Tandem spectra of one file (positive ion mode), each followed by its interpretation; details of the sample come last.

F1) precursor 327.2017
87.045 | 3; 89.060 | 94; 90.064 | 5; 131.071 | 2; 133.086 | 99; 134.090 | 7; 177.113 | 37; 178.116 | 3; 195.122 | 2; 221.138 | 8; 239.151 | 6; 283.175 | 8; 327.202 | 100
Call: Composition C14H31O8+; not identified further. Class: Organooxygen compounds. Confidence 1.00. Retention time: 140 s.
Peak formulas, by exact mass: 327.202 = C14H31O8+ (precursor); 283.175 = C12H27O7+ loss of C2H4O; 221.138 = C10H21O5+ loss of C4H10O3; 177.113 = C8H17O4+ loss of C6H14O4; 89.060 = C4H9O2+

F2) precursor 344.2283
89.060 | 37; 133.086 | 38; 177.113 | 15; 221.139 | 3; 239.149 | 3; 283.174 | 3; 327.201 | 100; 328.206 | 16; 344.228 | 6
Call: Best structure, with high confidence: heptaethylene glycol, OCCOCCOCCOCCOCCOCCOCCO (C14H30O8, [M+NH4]+). Class: Organooxygen compounds. Confidence 0.97. Retention time: 140 s.
Peak formulas, by exact mass: 344.228 = C14H34NO8+ (precursor); 327.201 = C14H31O8+ loss of NH3; 177.113 = C8H17O4+ (piece *CCOCCOCCOCCO); 89.060 = C4H9O2+ (piece *CCOCCO)
Ranked candidates for C14H30O8 [M+NH4]+: heptaethylene glycol, OCCOCCOCCOCCOCCOCCOCCO (0.97); not listed (0.03)

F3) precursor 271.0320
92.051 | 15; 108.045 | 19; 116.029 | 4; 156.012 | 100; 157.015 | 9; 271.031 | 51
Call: [M+H]+, C9H10N4O2S2, Cc1nnc(NS(=O)(=O)c2ccc(N)cc2)s1, sulfamethizole [level 2]. Belongs to Benzene and substituted derivatives. Retention time: 149 s.
Peak formulas, by exact mass: 271.031 = C9H11N4O2S2+ (precursor); 156.012 = C6H6NO2S+ (piece *S(=O)(=O)c1ccc(N)cc1); 116.029 = C3H6N3S+ loss of C6H5NO2S; 108.045 = C6H6NO+ loss of C3H5N3OS2; 92.051 = C6H6N+ (piece *c1ccc(N)cc1)

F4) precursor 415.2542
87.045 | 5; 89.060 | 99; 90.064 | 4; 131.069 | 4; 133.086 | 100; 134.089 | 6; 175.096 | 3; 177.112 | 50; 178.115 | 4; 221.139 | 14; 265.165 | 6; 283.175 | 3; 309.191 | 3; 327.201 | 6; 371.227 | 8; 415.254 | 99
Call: Neutral formula C18H38O10 ([M+H]+); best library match Nonaethylene glycol, SMILES OCCOCCOCCOCCOCCOCCOCCOCCOCCO. Belongs to Organic oxygen compounds / Organooxygen compounds. Retention time: 156 s.
Peak formulas, by exact mass: 415.254 = C18H39O10+ (precursor); 309.191 = C14H29O7+ (piece *CCOCCOCCOCCOCCOCCOCCO); 283.175 = C12H27O7+ (piece *OCCOCCOCCOCCOCCOCCO); 265.165 = C12H25O6+ (piece *CCOCCOCCOCCOCCOCCO); 221.139 = C10H21O5+ (piece *CCOCCOCCOCCOCCO); 177.112 = C8H17O4+ (piece *CCOCCOCCOCCO); 175.096 = C8H15O4+; 89.060 = C4H9O2+ (piece *CCOCCO); 87.045 = C4H7O2+

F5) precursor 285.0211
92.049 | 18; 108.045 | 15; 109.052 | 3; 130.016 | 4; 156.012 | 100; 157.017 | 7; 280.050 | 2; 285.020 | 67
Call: Best structure, with high confidence: Sulfachloropyridazine, Nc1ccc(S(=O)(=O)Nc2ccc(Cl)nn2)cc1 (C10H9ClN4O2S, [M+H]+). Class: Benzene and substituted derivatives. Confidence 0.91. Retention time: 167 s.
Peak formulas, by exact mass: 285.020 = C10H10ClN4O2S+ (precursor); 156.012 = C6H6NO2S+ (piece *S(=O)(=O)c1ccc(N)cc1); 108.045 = C6H6NO+ loss of C4H4ClN3OS; 92.049 = C6H6N+ (piece *c1ccc(N)cc1)
Ranked candidates for C10H9ClN4O2S [M+H]+: Sulfachloropyridazine, Nc1ccc(S(=O)(=O)Nc2ccc(Cl)nn2)cc1 (0.91); Sulfaclozine, Nc1ccc(S(=O)(=O)Nc2cncc(Cl)n2)cc1 (0.04); not listed (0.05)

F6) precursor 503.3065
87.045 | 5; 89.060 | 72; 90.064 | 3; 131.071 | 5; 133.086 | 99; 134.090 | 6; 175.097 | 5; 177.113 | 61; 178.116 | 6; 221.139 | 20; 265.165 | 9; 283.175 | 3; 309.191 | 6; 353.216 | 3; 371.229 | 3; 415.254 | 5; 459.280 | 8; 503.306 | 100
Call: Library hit: undecaethylene glycol; C22H46O12; [M+H]+; OCCOCCOCCOCCOCCOCCOCCOCCOCCOCCOCCO. (Organic oxygen compounds > Organooxygen compounds). Retention time: 170 s.
Peak formulas, by exact mass: 503.306 = C22H47O12+ (precursor); 283.175 = C12H27O7+ (piece *OCCOCCOCCOCCOCCOCCO); 265.165 = C12H25O6+ (piece *CCOCCOCCOCCOCCOCCO); 221.139 = C10H21O5+ (piece *CCOCCOCCOCCOCCO); 177.113 = C8H17O4+ (piece *CCOCCOCCOCCO); 175.097 = C8H15O4+; 131.071 = C6H11O3+; 89.060 = C4H9O2+ (piece *CCOCCO); 87.045 = C4H7O2+

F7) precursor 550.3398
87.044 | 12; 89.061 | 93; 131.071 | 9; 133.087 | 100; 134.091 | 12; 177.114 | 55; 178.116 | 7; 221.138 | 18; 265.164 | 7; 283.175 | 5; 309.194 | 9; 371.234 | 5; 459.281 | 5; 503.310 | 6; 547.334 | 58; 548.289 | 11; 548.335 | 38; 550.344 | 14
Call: C23H52NO13+; most likely C23H48O13 as [M+NH4]+. No structure assigned. Class: Organooxygen compounds. Confidence 0.98. Retention time: 173 s.
Peak formulas, by exact mass: 550.344 = C23H52NO13+ (precursor); 459.281 = C20H43O11+ loss of C3H9NO2; 283.175 = C12H27O7+; 177.114 = C8H17O4+; 131.071 = C6H11O3+; 89.061 = C4H9O2+; 87.044 = C4H7O2+
Ranked candidates for C23H48O13 [M+NH4]+: OCCOCCOCCOCCOCCOCCOCCOCCOCCOCCOCCOCO (in silico) (0.06); OCCOCCOCCOCCOCCOCCOCCOCCOCCOCCOCC(O)CO (in silico) (0.05); not listed (0.89)

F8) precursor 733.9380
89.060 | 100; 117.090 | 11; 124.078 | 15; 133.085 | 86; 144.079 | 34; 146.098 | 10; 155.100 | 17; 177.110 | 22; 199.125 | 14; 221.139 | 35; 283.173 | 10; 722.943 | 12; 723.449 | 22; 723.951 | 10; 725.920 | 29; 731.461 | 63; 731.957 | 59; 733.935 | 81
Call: No annotation. Retention time: 226 s.

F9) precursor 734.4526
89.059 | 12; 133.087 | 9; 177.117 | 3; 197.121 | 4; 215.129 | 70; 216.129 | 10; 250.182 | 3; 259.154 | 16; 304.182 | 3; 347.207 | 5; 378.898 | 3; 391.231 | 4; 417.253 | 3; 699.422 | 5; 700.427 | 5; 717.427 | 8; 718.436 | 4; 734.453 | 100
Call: C33H68NO16+; most likely C33H64O16 as [M+NH4]+. No structure assigned. Confidence 0.91. Retention time: 240 s.
Peak formulas, by exact mass: 734.453 = C33H68NO16+ (precursor); 717.427 = C33H65O16+ loss of NH3; 347.207 = C17H31O7+; 259.154 = C13H23O5+; 215.129 = C11H19O4+; 89.059 = C4H9O2+
Ranked candidates for C33H64O16 [M+NH4]+: O=C(O)CCCCCCCC(=O)OCCOCCOCCOCCOCCOCCOCCOCCOCCOCCOCCOCCO (in silico) (0.19); not listed (0.81)

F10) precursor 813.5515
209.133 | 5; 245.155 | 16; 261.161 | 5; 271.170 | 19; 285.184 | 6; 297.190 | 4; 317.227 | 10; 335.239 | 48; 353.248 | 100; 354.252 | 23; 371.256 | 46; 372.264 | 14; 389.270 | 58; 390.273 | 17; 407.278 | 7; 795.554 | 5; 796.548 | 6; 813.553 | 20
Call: Composition C48H77O10+; not identified further. Class: Steroids and steroid derivatives. Confidence 1.00. Retention time: 262 s.
Peak formulas, by exact mass: 813.553 = C48H77O10+ (precursor); 389.270 = C24H37O4+; 353.248 = C24H33O2+; 335.239 = C24H31O+; 317.227 = C24H29+; 271.170 = C18H23O2+; 245.155 = C16H21O2+; 209.133 = C16H17+

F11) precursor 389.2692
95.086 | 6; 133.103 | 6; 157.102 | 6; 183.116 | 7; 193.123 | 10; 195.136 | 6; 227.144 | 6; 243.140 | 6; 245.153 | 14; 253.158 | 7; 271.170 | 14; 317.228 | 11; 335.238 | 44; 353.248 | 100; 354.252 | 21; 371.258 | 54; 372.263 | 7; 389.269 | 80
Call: Composition C24H37O4+; not identified further. Class: Steroids and steroid derivatives. Confidence 1.00. Co-elutes with F10, which gives this ion as a fragment: possibly formed in the source. Retention time: 263 s.
Peak formulas, by exact mass: 389.269 = C24H37O4+ (precursor); 371.258 = C24H35O3+ loss of H2O; 353.248 = C24H33O2+ loss of 2 H2O; 335.238 = C24H31O+ loss of 3 H2O; 317.228 = C24H29+ loss of H8O4; 271.170 = C18H23O2+ loss of C6H14O2; 243.140 = C16H19O2+ loss of C8H18O2; 227.144 = C16H19O+ loss of C8H18O3; 193.123 = C12H17O2+ loss of C12H20O2; 157.102 = C12H13+; 95.086 = C7H11+

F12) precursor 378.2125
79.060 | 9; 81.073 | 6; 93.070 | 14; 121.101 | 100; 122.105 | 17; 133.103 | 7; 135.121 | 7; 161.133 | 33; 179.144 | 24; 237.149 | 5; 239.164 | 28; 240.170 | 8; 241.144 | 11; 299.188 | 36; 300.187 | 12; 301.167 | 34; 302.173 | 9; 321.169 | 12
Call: C17H32NO8+; most likely C17H28O8 as [M+NH4]+. No structure assigned. Class: Carboxylic acids and derivatives. Confidence 0.93. Retention time: 277 s.
Peak formulas, by exact mass: 301.167 = C15H25O6+ loss of C2H7NO2; 241.144 = C13H21O4+ loss of C4H11NO4; 239.164 = C14H23O3+ loss of C3H9NO5; 237.149 = C14H21O3+ loss of C3H11NO5; 179.144 = C12H19O+ loss of C5H13NO7; 161.133 = C12H17+; 121.101 = C9H13+; 93.070 = C7H9+
Ranked candidates for C17H28O8 [M+NH4]+: [5-acetyloxy-3,3-bis(2-acetyloxyethyl)pentyl] acetate, CC(=O)OCCC(CCOC(C)=O)(CCOC(C)=O)CCOC(C)=O (0.14); 4,6,8-triacetyloxynonan-2-yl acetate, CC(=O)OC(C)CC(CC(CC(C)OC(C)=O)OC(C)=O)OC(C)=O (0.11); [(2R,3R,4R,5S)-3,4,5-triacetyloxynonan-2-yl] acetate, CCCCC(OC(C)=O)C(OC(C)=O)C(OC(C)=O)C(C)OC(C)=O (0.06); CC(=O)OCC(CCCCCC(COC(C)=O)OC(C)=O)OC(C)=O (in silico) (0.03); not listed (0.66)

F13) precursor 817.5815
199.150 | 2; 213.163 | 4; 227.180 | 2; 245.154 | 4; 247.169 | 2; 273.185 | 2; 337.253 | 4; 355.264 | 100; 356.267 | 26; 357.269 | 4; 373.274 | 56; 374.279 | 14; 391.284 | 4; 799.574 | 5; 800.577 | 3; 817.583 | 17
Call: Composition C48H81O10+; not identified further. Class: Steroids and steroid derivatives. Confidence 1.00. Retention time: 280 s.
Peak formulas, by exact mass: 817.583 = C48H81O10+ (precursor); 799.574 = C48H79O9+ loss of H2O; 373.274 = C24H37O3+; 355.264 = C24H35O2+; 337.253 = C24H33O+; 245.154 = C16H21O2+; 213.163 = C16H21+

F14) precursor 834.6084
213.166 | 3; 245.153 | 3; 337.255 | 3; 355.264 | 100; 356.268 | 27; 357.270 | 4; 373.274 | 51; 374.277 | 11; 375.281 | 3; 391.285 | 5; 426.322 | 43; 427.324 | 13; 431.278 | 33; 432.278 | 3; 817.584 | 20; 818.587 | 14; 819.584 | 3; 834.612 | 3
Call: Composition C48H84NO10+; not identified further. Class: Steroids and steroid derivatives. Confidence 0.97. Retention time: 280 s.
Peak formulas, by exact mass: 834.612 = C48H84NO10+ (precursor); 817.584 = C48H81O10+ loss of NH3; 426.322 = C24H44NO5+; 391.285 = C24H39O4+; 373.274 = C24H37O3+; 355.264 = C24H35O2+

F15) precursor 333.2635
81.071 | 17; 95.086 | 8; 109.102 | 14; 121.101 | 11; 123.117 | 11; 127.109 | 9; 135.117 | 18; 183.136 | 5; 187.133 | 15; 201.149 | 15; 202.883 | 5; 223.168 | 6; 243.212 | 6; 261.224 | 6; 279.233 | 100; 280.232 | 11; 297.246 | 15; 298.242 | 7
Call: C18H37O5+; most likely C18H36O5 as [M+H]+. No structure assigned. Class: Fatty Acyls. Confidence 0.96. Retention time: 286 s.
Peak formulas, by exact mass: 279.233 = C18H31O2+ loss of 3 H2O; 243.212 = C18H27+ loss of H10O5; 201.149 = C11H21O3+ loss of C7H16O2; 187.133 = C10H19O3+ loss of C8H18O2; 135.117 = C10H15+ loss of C8H22O5; 123.117 = C9H15+; 121.101 = C9H13+; 109.102 = C8H13+; 95.086 = C7H11+; 81.071 = C6H9+
Ranked candidates for C18H36O5 [M+H]+: 10,11,12-trihydroxyoctadecanoic acid, CCCCCCC(O)C(O)C(O)CCCCCCCCC(=O)O (0.09); 9,11,12-trihydroxyoctadecanoic acid, CCCCCCC(O)C(O)CC(O)CCCCCCCC(=O)O (0.04); 9,10,12-trihydroxyoctadecanoic acid, CCCCCCC(O)CC(O)C(O)CCCCCCCC(=O)O (0.04); Isophloionolic acid, O=C(O)CCCCCCCC(O)C(O)CCCCCCCCO (0.03); not listed (0.80)

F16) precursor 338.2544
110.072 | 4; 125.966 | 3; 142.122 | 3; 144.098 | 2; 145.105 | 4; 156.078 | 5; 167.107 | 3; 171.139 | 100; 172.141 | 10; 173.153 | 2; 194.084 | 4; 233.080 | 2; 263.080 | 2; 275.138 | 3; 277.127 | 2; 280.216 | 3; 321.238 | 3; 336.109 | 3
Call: Composition C16H36NO6+; not identified further. This ion alone may not settle the call. Confidence 0.91. Retention time: 291 s.
Peak formulas, by exact mass: 171.139 = C10H19O2+ loss of C6H17NO4

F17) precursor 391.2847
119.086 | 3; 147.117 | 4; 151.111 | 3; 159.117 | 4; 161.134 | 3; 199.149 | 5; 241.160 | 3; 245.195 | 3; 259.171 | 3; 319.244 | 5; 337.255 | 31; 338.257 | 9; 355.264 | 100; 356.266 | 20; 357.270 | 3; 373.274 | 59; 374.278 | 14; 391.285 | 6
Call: Composition C24H39O4+; not identified further. Class: Steroids and steroid derivatives. Confidence 1.00. Retention time: 301 s.
Peak formulas, by exact mass: 391.285 = C24H39O4+ (precursor); 373.274 = C24H37O3+ loss of H2O; 355.264 = C24H35O2+ loss of 2 H2O; 337.255 = C24H33O+ loss of 3 H2O; 199.149 = C15H19+ loss of C9H20O4; 159.117 = C12H15+; 147.117 = C11H15+

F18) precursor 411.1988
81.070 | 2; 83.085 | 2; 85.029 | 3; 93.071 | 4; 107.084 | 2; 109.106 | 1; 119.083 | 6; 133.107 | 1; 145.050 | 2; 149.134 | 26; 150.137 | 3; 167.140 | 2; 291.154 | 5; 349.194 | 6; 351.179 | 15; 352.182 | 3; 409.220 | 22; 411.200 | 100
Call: C19H32NaO8+; most likely C19H32O8 as [M+Na]+. No structure assigned. Class: Carboxylic acids and derivatives. Confidence 0.95. Retention time: 312 s.
Peak formulas, by exact mass: 411.200 = C19H32NaO8+ (precursor); 351.179 = C17H28NaO6+ loss of C2H4O2; 167.140 = C9H20NaO+; 149.134 = C11H17+; 145.050 = C6H9O4+; 93.071 = C7H9+; 85.029 = C4H5O2+; 83.085 = C6H11+; 81.070 = C6H9+

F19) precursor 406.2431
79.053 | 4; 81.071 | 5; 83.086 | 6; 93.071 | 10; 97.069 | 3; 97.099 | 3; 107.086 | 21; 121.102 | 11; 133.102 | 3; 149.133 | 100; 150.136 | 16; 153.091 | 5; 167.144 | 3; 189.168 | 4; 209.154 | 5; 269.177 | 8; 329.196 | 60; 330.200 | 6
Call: C19H36NO8+; most likely C19H32O8 as [M+NH4]+. No structure assigned. Class: Carboxylic acids and derivatives. Confidence 0.96. Retention time: 314 s.
Peak formulas, by exact mass: 329.196 = C17H29O6+ loss of C2H7NO2; 269.177 = C15H25O4+ loss of C4H11NO4; 209.154 = C13H21O2+ loss of C6H15NO6; 153.091 = C9H13O2+; 149.133 = C11H17+; 121.102 = C9H13+; 107.086 = C8H11+; 83.086 = C6H11+; 81.071 = C6H9+

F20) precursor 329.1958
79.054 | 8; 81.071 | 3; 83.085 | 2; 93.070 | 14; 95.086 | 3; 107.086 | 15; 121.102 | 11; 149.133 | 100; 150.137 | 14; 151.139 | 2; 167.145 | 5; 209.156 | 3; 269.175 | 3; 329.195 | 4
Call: C17H29O6+; most likely C17H28O6 as [M+H]+. No structure assigned. Class: Carboxylic acids and derivatives. Confidence 0.90. Retention time: 315 s.
Peak formulas, by exact mass: 329.195 = C17H29O6+ (precursor); 149.133 = C11H17+ loss of C6H12O6; 121.102 = C9H13+; 107.086 = C8H11+; 93.070 = C7H9+; 79.054 = C6H7+

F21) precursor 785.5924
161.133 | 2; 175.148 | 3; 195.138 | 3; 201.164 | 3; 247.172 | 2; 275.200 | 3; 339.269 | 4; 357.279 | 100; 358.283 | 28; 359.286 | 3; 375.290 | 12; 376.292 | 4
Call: Composition C48H81O8+; not identified further. Class: Steroids and steroid derivatives. Confidence 1.00. Retention time: 318 s.
Peak formulas, by exact mass: 375.290 = C24H39O3+; 357.279 = C24H37O2+; 339.269 = C24H35O+

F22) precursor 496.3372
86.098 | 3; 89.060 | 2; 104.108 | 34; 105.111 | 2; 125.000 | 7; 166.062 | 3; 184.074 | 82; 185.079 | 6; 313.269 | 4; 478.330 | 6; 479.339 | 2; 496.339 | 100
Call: [M+H]+ of LPC 16:0, C24H50NO7P (rule-based lipid annotation). Retention time: 351 s.
Peak formulas, by exact mass: 496.339 = C24H51NO7P+ (precursor); 478.330 = C24H49NO6P+ loss of H2O; 184.074 = C5H15NO4P+; 125.000 = C2H6O4P+; 104.108 = C5H14NO+; 86.098 = C5H12N+

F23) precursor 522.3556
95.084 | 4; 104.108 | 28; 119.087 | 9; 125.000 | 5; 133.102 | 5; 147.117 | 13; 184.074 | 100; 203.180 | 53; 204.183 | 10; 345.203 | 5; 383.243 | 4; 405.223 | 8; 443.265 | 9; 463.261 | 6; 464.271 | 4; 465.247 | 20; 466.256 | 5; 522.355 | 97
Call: [M+H]+ of LPC 18:1, C26H52NO7P (rule-based lipid annotation). Retention time: 362 s.
Peak formulas, by exact mass: 522.355 = C26H53NO7P+ (precursor); 345.203 = C14H34O7P+ loss of C12H19N; 203.180 = C15H23+; 184.074 = C5H15NO4P+; 147.117 = C11H15+; 125.000 = C2H6O4P+; 119.087 = C9H11+; 104.108 = C5H14NO+

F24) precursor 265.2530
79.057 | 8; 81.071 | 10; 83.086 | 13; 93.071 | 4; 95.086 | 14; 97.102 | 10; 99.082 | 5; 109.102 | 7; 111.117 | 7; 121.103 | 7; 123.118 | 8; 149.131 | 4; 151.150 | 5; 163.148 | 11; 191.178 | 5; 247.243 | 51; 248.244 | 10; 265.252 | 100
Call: Composition C18H33O+; not identified further. Confidence 1.00. Retention time: 387 s.
Peak formulas, by exact mass: 265.252 = C18H33O+ (precursor); 247.243 = C18H31+ loss of H2O; 123.118 = C9H15+ loss of C9H18O; 111.117 = C8H15+ loss of C10H18O; 109.102 = C8H13+ loss of C10H20O; 97.102 = C7H13+ loss of C11H20O; 95.086 = C7H11+ loss of C11H22O; 83.086 = C6H11+ loss of C12H22O

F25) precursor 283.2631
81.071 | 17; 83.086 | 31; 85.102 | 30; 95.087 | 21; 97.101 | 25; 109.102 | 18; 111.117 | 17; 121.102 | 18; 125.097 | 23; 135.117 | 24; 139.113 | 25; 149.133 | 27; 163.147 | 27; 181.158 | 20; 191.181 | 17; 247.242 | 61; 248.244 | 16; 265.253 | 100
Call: Composition C18H35O2+; not identified further. Confidence 1.00. Retention time: 389 s.
Peak formulas, by exact mass: 265.253 = C18H33O+ loss of H2O; 247.242 = C18H31+ loss of 2 H2O; 149.133 = C11H17+ loss of C7H18O2; 139.113 = C9H15O+ loss of C9H20O; 135.117 = C10H15+ loss of C8H20O2; 125.097 = C8H13O+ loss of C10H22O; 121.102 = C9H13+ loss of C9H22O2; 111.117 = C8H15+ loss of C10H20O2; 109.102 = C8H13+ loss of C10H22O2; 97.101 = C7H13+ loss of C11H22O2; 95.087 = C7H11+ loss of C11H24O2; 85.102 = C6H13+ loss of C12H22O2; 83.086 = C6H11+; 81.071 = C6H9+

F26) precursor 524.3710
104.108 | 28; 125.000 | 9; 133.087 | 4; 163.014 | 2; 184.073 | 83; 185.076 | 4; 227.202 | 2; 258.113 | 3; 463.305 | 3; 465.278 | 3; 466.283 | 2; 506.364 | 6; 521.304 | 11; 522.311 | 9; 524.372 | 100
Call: Level 3: LPC 18:0 | C26H54NO7P | [M+H]+. Branching and the place of the chain on the backbone are not determined. Retention time: 389 s.
Peak formulas, by exact mass: 524.372 = C26H55NO7P+ (precursor); 506.364 = C26H53NO6P+ loss of H2O; 184.073 = C5H15NO4P+; 125.000 = C2H6O4P+; 104.108 = C5H14NO+

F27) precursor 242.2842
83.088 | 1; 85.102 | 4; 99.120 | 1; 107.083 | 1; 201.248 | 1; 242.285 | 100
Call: Composition C16H36N+; not identified further. Class: Organonitrogen compounds. Confidence 1.00. Retention time: 452 s.
Peak formulas, by exact mass: 242.285 = C16H36N+ (precursor); 85.102 = C6H13+ loss of C10H23N

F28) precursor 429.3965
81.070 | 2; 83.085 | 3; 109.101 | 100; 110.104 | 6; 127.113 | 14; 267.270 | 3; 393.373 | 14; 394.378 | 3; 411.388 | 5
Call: C26H53O4+; most likely C26H52O4 as [M+H]+. No structure assigned. Class: Fatty Acyls. Confidence 0.99. Retention time: 501 s.
Peak formulas, by exact mass: 393.373 = C26H49O2+ loss of 2 H2O; 127.113 = C8H15O+; 109.101 = C8H13+

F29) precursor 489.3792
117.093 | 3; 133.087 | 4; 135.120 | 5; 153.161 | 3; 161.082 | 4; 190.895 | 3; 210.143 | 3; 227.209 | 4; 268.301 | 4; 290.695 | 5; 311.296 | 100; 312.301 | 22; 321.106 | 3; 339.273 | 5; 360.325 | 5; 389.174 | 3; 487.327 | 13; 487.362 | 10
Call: C27H53O7+; most likely C27H52O7 as [M+H]+. No structure assigned. Confidence 0.93. Retention time: 508 s.
Peak formulas, by exact mass: 311.296 = C20H39O2+ loss of C7H14O5
Ranked candidates for C27H52O7 [M+H]+: CCCCCCCCCCCCCCCCCC(=O)OCCOCCOCCOCCC(=O)O (0.23); CCCCCCCCCCCCCCCCCC(=O)OCCOCCOCCOCC(=O)OC (0.04); not listed (0.73)

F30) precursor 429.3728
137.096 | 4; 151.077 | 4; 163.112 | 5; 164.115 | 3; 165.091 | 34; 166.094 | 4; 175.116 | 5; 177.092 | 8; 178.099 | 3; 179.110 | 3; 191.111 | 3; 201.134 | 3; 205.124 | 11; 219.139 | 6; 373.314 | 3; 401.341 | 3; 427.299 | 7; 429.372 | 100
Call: Composition C29H49O2+; not identified further. Confidence 0.99. Retention time: 547 s.
Peak formulas, by exact mass: 429.372 = C29H49O2+ (precursor); 401.341 = C27H45O2+ loss of C2H4; 219.139 = C14H19O2+; 205.124 = C13H17O2+; 177.092 = C11H13O2+; 165.091 = C10H13O2+; 163.112 = C11H15O+; 137.096 = C9H13O+

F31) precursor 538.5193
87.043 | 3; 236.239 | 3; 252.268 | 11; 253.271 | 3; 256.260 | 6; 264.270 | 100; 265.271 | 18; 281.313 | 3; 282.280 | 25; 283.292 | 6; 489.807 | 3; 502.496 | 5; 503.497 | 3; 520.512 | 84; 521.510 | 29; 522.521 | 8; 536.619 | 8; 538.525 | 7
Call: Head-group and chain ions give ceramide: Cer 18:1;O2/16:0, C34H67NO3, [M+H]+. Retention time: 594 s.
Peak formulas, by exact mass: 538.525 = C34H68NO3+ (precursor); 520.512 = C34H66NO2+ loss of H2O; 282.280 = C18H36NO+; 264.270 = C18H34N+

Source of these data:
Species: Homo sapiens
Instrument: maXis impact HD
Method: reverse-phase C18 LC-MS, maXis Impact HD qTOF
Material: stool (fecal swab)
Extract: 90% ethanol-water
Dataset: American Gut Phase 1 - Metabolomics
